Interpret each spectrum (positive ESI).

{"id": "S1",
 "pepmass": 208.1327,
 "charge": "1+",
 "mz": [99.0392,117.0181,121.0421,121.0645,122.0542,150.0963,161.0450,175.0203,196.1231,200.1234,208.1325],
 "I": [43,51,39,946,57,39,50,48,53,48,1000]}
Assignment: Composition C12H18NO2+; not identified further. Eluted at 1.1 min.
Fragment ions: 208.1325: C12H18NO2+ precursor; 121.0645: C8H9O+ (loss of C4H9NO)

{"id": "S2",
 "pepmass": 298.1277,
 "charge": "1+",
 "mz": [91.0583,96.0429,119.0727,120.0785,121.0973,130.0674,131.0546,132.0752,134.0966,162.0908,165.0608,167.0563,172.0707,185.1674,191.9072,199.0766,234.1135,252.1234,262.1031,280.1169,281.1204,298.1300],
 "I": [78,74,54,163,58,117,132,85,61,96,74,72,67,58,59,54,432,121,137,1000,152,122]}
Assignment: Composition C14H20NO6+; not identified further. Eluted at 1.1 min.
Fragment ions: 298.1300: C14H20NO6+ precursor; 280.1169: C14H18NO5+ (loss of H2O); 252.1234: C13H18NO4+ (loss of CH2O2); 162.0908: C10H12NO+; 134.0966: C9H12N+

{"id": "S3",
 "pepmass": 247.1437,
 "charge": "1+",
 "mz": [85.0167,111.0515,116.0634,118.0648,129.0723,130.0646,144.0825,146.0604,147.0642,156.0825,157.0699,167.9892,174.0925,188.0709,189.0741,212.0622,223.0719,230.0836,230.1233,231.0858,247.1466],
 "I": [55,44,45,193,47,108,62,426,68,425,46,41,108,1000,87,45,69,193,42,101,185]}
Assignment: Composition C14H19N2O2+; not identified further. Eluted at 2.3 min.
Fragment ions: 188.0709: C11H10NO2+ (loss of C3H9N); 146.0604: C9H8NO+; 130.0646: C9H8N+; 118.0648: C8H8N+

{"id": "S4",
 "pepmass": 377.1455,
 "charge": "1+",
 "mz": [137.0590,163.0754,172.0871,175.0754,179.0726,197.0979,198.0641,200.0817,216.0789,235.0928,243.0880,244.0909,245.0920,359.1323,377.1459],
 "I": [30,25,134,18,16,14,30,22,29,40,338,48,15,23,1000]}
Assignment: Level 3: C17H20N4O6 | [M+H]+ | Riboflavin or isomer | Cc1cc2nc3c(=O)[nH]c(=O)nc-3n(CC(O)C(O)C(O)CO)c2cc1C. Class: Organoheterocyclic compounds / Pteridines and derivatives. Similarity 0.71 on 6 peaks. Eluted at 2.7 min.
Fragment ions: 377.1459: C17H21N4O6+ precursor; 243.0880: C12H11N4O2+; 200.0817: C11H10N3O+; 172.0871: C10H10N3+

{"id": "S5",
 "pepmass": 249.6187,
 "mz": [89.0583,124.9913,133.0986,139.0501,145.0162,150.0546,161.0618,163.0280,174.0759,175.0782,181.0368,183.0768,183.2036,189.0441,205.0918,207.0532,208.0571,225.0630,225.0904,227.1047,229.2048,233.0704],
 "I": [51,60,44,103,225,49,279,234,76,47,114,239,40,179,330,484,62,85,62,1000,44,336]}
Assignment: No confident match or formula. Eluted at 2.9 min.

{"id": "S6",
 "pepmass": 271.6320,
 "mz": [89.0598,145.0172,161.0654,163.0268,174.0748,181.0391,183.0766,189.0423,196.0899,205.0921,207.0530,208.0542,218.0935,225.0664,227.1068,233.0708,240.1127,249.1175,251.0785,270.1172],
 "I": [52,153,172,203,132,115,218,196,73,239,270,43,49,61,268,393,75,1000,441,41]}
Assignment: Unassigned. Eluted at 2.9 min.

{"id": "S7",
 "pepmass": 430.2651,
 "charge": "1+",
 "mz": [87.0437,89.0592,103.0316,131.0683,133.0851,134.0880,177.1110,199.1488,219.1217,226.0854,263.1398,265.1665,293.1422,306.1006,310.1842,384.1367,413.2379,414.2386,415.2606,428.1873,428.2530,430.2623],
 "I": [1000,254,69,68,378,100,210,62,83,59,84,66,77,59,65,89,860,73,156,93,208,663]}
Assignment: Ion C18H40NO10+, likely [M+NH4]+ of C18H36O10; structure open. Eluted at 3.1 min.
Fragment ions: 430.2623: C18H40NO10+ precursor; 413.2379: C18H37O10+ (loss of NH3); 310.1842: C13H28NO7+; 219.1217: C10H19O5+; 177.1110: C8H17O4+; 133.0851: C6H13O3+; 89.0592: C4H9O2+; 87.0437: C4H7O2+
Candidates for C18H36O10 [M+NH4]+, with the chance of each: CC(=O)OCCOCCOCCOCCOCCOCCOCCOCCO (in silico) (20%); not listed (80%)

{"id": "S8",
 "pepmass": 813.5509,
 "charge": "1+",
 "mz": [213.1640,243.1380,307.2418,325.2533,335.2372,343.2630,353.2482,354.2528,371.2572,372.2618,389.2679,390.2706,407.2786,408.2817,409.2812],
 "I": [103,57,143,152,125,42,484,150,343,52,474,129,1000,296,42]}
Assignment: Composition C48H77O10+; not identified further. Likely class: Steroids and steroid derivatives. Eluted at 4.0 min.
Fragment ions: 407.2786: C24H39O5+; 389.2679: C24H37O4+; 371.2572: C24H35O3+; 343.2630: C23H35O2+; 335.2372: C24H31O+; 307.2418: C23H31+; 243.1380: C16H19O2+; 213.1640: C16H21+

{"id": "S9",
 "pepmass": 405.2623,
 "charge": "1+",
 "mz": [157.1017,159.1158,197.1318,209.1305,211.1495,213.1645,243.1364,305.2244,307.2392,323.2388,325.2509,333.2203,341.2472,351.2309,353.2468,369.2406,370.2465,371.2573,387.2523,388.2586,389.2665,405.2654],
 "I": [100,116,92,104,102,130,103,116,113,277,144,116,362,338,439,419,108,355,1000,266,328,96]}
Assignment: Composition C24H37O5+; not identified further. Eluted at 4.1 min.
Fragment ions: 405.2654: C24H37O5+ precursor; 387.2523: C24H35O4+ (loss of H2O); 369.2406: C24H33O3+ (loss of 2 H2O); 351.2309: C24H31O2+ (loss of 3 H2O); 341.2472: C23H33O2+ (loss of CH2O2 + H2O); 333.2203: C24H29O+ (loss of H8O4); 325.2509: C23H33O+ (loss of CH4O4); 305.2244: C23H29+; 243.1364: C16H19O2+; 197.1318: C15H17+; 159.1158: C12H15+; 157.1017: C12H13+

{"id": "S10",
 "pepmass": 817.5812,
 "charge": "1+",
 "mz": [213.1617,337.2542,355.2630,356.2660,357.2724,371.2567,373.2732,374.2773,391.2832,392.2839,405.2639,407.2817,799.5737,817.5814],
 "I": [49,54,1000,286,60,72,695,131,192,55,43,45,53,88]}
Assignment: Composition C48H81O10+; not identified further. Likely class: Steroids and steroid derivatives. Eluted at 4.2 min.
Fragment ions: 817.5814: C48H81O10+ precursor; 405.2639: C24H37O5+; 391.2832: C24H39O4+; 373.2732: C24H37O3+; 371.2567: C24H35O3+; 355.2630: C24H35O2+
Candidates for C24H40O5 [2M+H]+, with the chance of each: cholic acid, CC(CCC(=O)O)C1CCC2C3C(O)CC4CC(O)CCC4(C)C3CC(O)C12C (30%); not listed (70%)

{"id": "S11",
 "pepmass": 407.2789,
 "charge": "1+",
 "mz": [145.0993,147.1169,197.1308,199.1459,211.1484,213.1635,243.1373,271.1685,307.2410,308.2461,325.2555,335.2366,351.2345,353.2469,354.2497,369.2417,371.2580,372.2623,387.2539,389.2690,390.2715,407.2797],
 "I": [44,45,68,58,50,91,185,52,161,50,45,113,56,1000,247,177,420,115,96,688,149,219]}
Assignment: Composition C24H39O5+; not identified further. Likely class: Steroids and steroid derivatives. Eluted at 4.5 min.
Fragment ions: 407.2797: C24H39O5+ precursor; 389.2690: C24H37O4+ (loss of H2O); 371.2580: C24H35O3+ (loss of 2 H2O); 353.2469: C24H33O2+ (loss of 3 H2O); 335.2366: C24H31O+ (loss of H8O4); 307.2410: C23H31+; 213.1635: C16H21+; 211.1484: C16H19+; 147.1169: C11H15+

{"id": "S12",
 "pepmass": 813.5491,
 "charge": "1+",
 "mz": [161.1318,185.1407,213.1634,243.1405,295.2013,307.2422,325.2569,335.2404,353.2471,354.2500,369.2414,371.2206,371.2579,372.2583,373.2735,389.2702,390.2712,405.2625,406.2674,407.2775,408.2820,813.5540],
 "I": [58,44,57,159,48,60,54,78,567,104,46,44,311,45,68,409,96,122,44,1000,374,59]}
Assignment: Composition C48H77O10+; not identified further. Likely class: Steroids and steroid derivatives. Eluted at 4.5 min.
Fragment ions: 813.5540: C48H77O10+ precursor; 407.2775: C24H39O5+; 405.2625: C24H37O5+; 373.2735: C24H37O3+; 371.2579: C24H35O3+; 371.2206: C23H31O4+; 369.2414: C24H33O3+; 353.2471: C24H33O2+; 307.2422: C23H31+; 213.1634: C16H21+; 161.1318: C12H17+

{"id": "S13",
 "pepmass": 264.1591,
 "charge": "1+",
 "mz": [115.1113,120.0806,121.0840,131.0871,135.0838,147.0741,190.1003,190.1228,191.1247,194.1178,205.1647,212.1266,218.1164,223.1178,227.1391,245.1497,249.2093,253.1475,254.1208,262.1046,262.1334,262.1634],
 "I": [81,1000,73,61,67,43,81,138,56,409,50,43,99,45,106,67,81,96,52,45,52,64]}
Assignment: Ion C15H22NO3+, likely [M+H]+ of C15H21NO3; structure open. Likely class: Carboxylic acids and derivatives. Eluted at 4.5 min.
Fragment ions: 218.1164: C13H16NO2+ (loss of C2H6O); 212.1266: C11H18NO3+ (loss of C4H4); 194.1178: C11H16NO2+ (loss of C4H6O); 190.1228: C12H16NO+ (loss of C3H6O2); 120.0806: C8H10N+; 115.1113: C7H15O+
Candidates for C15H21NO3 [M+H]+, with the chance of each: ethyl (2S)-2-(butanoylamino)-3-phenylpropanoate, CCCC(=O)NC(Cc1ccccc1)C(=O)OCC (in silico) (9%); Phe-C6:0, CCCCCC(=O)NC(Cc1ccccc1)C(=O)O (5%); 2-(4-methylpentanoylamino)-3-phenylpropanoic acid, CC(C)CCC(=O)NC(Cc1ccccc1)C(=O)O (4%); not listed (82%)

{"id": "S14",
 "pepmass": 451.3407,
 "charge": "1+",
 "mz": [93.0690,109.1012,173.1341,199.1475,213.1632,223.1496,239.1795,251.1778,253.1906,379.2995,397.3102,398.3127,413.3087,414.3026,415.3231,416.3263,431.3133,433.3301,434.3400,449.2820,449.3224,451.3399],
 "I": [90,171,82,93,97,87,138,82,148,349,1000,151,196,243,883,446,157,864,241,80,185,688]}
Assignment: Composition C27H47O5+; not identified further. Likely class: Steroids and steroid derivatives. Eluted at 4.6 min.
Fragment ions: 451.3399: C27H47O5+ precursor; 433.3301: C27H45O4+ (loss of H2O); 416.3263: C27H44O3+•; 397.3102: C27H41O2+ (loss of 3 H2O); 379.2995: C27H39O+ (loss of H8O4); 239.1795: C18H23+; 213.1632: C16H21+; 199.1475: C15H19+; 109.1012: C8H13+; 93.0690: C7H9+

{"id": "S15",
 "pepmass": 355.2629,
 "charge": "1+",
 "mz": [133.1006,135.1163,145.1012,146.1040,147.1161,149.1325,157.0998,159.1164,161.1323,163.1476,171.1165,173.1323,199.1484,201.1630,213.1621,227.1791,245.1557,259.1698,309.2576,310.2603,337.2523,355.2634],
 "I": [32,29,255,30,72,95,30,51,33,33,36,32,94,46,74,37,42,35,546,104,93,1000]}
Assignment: Composition C24H35O2+; not identified further. Likely class: Steroids and steroid derivatives. Eluted at 5.2 min.
Fragment ions: 355.2634: C24H35O2+ precursor; 337.2523: C24H33O+ (loss of H2O); 309.2576: C23H33+ (loss of CH2O2); 227.1791: C17H23+; 201.1630: C15H21+; 199.1484: C15H19+; 173.1323: C13H17+; 171.1165: C13H15+; 163.1476: C12H19+; 161.1323: C12H17+; 159.1164: C12H15+; 149.1325: C11H17+; 147.1161: C11H15+; 145.1012: C11H13+; 135.1163: C10H15+; 133.1006: C10H13+

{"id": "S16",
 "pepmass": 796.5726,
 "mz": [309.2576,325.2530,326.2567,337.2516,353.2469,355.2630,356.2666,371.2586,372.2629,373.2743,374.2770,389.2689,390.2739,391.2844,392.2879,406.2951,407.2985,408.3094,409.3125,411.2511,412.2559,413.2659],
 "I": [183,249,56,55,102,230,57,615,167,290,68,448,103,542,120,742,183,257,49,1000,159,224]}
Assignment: No annotation. Eluted at 5.2 min.

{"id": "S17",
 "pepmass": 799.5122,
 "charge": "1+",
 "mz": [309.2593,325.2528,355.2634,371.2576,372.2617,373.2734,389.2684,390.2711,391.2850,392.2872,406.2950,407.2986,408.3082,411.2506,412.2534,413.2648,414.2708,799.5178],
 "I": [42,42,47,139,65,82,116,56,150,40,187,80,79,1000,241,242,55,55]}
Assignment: Composition C48H72NaO8+; not identified further. Eluted at 5.3 min.
Fragment ions: 799.5178: C48H72NaO8+ precursor; 413.2648: C24H38NaO4+; 389.2684: C24H37O4+; 373.2734: C24H37O3+; 371.2576: C24H35O3+; 355.2634: C24H35O2+; 325.2528: C23H33O+

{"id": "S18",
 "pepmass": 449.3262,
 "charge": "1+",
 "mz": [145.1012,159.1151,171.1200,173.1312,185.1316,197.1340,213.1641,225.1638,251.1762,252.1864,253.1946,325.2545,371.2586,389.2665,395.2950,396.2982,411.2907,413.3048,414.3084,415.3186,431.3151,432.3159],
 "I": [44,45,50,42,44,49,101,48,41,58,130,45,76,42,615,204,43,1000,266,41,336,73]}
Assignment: Composition C27H45O5+; not identified further. Likely class: Steroids and steroid derivatives. Eluted at 5.3 min.
Fragment ions: 431.3151: C27H43O4+ (loss of H2O); 413.3048: C27H41O3+ (loss of 2 H2O); 395.2950: C27H39O2+ (loss of 3 H2O); 389.2665: C24H37O4+ (loss of C3H8O); 371.2586: C24H35O3+ (loss of C3H10O2); 225.1638: C17H21+; 213.1641: C16H21+; 185.1316: C14H17+; 173.1312: C13H17+; 145.1012: C11H13+

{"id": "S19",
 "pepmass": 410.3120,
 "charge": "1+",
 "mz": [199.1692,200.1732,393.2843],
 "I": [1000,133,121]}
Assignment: Ion C20H44NO7+, likely [M+NH4]+ of C20H40O7; structure open. Likely class: Fatty Acyls. Eluted at 5.7 min.
Fragment ions: 393.2843: C20H41O7+ (loss of NH3); 199.1692: C12H23O2+
Candidates for C20H40O7 [M+NH4]+, with the chance of each: CCCCCCCCCC(=O)OCCOCCOCCOCCOCCO (41%); not listed (59%)

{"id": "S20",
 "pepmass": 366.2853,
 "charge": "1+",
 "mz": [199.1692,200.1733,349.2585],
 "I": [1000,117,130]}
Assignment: Ion C18H40NO6+, likely [M+NH4]+ of C18H36O6; structure open. Likely class: Fatty Acyls. Eluted at 5.7 min.
Fragment ions: 349.2585: C18H37O6+ (loss of NH3); 199.1692: C12H23O2+
Candidates for C18H36O6 [M+NH4]+, with the chance of each: 2-[2-[2-(2-hydroxyethoxy)ethoxy]ethoxy]ethyl decanoate, CCCCCCCCCC(=O)OCCOCCOCCOCCO (43%); not listed (57%)

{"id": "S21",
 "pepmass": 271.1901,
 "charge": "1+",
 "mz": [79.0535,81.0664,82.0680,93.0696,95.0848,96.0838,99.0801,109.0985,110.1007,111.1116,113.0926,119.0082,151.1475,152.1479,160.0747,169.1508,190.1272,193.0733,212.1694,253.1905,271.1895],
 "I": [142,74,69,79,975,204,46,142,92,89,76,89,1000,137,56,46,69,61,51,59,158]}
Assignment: Composition C15H27O4+; not identified further. Eluted at 5.7 min.
Fragment ions: 271.1895: C15H27O4+ precursor; 151.1475: C11H19+; 99.0801: C6H11O+; 95.0848: C7H11+; 93.0696: C7H9+; 79.0535: C6H7+
Candidates for C15H26O4 [M+H]+, with the chance of each: CCOC(=O)C1(CCC(C)C)CCCC(C(=O)O)C1 (10%); methyl 2-acetyloxy-1-hexylcyclopentane-1-carboxylate, CCCCCCC1(C(=O)OC)CCCC1OC(C)=O (5%); not listed (85%)

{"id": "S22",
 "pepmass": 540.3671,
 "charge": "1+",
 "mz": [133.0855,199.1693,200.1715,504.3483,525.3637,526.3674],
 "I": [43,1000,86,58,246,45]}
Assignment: Composition C33H50NO5+; not identified further. Likely class: Steroids and steroid derivatives. Eluted at 5.8 min.
Fragment ions: 199.1693: C12H23O2+

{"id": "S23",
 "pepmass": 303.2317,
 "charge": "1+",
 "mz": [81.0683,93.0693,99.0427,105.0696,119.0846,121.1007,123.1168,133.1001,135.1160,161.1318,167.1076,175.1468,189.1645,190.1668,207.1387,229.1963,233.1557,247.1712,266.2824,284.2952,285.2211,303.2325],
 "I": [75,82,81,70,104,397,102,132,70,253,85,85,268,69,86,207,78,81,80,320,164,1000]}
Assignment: Composition C20H31O2+; not identified further. Eluted at 5.9 min.
Fragment ions: 303.2325: C20H31O2+ precursor; 285.2211: C20H29O+ (loss of H2O); 175.1468: C13H19+; 161.1318: C12H17+; 135.1160: C10H15+; 133.1001: C10H13+; 123.1168: C9H15+; 121.1007: C9H13+; 119.0846: C9H11+; 105.0696: C8H9+; 93.0693: C7H9+

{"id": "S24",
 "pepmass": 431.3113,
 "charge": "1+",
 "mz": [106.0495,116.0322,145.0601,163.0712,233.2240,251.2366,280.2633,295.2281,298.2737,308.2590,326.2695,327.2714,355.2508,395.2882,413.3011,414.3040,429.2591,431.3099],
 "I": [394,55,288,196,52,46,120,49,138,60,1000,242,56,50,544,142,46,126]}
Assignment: Ion C22H43N2O6+, likely [M+H]+ of C22H42N2O6; structure open. Likely class: Carboxylic acids and derivatives. Eluted at 6.0 min.
Fragment ions: 431.3099: C22H43N2O6+ precursor; 413.3011: C22H41N2O5+ (loss of H2O); 395.2882: C22H39N2O4+ (loss of 2 H2O); 326.2695: C19H36NO3+; 308.2590: C19H34NO2+; 298.2737: C18H36NO2+; 280.2633: C18H34NO+; 251.2366: C17H31O+; 163.0712: C5H11N2O4+; 145.0601: C5H9N2O3+; 106.0495: C3H8NO3+
Candidates for C22H42N2O6 [M+H]+, with the chance of each: N-3-hydroxy-13-methyl-hexadecanoyl glycyl-serine, CC(C)CCCCCCCCCCCC(O)CC(=O)NCC(=O)NC(CO)C(=O)O (46%); CCCCCCCCCCCCCCC(O)CC(=O)NCC(=O)NC(CO)C(=O)O (in silico) (4%); not listed (50%)

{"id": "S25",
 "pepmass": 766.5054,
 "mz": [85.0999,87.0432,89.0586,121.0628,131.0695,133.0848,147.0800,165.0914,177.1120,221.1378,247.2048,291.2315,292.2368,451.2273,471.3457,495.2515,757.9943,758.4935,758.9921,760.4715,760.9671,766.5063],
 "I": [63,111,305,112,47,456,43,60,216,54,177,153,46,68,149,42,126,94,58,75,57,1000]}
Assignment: Unknown. Eluted at 6.3 min.

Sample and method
Source: Homo sapiens
MS platform: maXis
Preparation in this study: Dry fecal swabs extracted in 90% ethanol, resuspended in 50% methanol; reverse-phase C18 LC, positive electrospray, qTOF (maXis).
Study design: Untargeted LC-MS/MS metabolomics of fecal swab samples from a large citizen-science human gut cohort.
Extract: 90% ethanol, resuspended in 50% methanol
Material: feces
Study: AmericanGut3K dataset
